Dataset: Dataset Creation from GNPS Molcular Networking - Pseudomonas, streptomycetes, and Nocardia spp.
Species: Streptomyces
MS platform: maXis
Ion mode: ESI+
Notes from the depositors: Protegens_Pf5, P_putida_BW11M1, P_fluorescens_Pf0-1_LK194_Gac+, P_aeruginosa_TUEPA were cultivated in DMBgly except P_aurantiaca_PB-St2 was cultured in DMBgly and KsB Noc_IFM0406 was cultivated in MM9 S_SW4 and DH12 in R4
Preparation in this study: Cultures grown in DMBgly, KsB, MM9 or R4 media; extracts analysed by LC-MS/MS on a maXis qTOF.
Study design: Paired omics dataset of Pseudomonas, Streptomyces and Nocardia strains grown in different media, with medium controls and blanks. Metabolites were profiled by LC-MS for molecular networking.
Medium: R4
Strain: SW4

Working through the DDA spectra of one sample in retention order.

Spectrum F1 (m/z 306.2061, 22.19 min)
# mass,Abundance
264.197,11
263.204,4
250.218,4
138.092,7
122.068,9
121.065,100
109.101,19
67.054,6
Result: Assigned ions: 121.065 C8H9O+, 109.101 C8H13+. Likely formula C18H27NO3 ([M+H]+, ion C18H28NO3+). (p = 0.91)

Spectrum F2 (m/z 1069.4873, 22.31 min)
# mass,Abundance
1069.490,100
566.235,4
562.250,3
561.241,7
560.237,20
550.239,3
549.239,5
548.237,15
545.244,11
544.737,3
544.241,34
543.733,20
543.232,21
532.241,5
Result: No confident match or formula.

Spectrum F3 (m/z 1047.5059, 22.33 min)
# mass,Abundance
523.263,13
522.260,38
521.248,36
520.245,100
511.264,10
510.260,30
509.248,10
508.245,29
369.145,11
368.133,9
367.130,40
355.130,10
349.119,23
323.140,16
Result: No annotation.
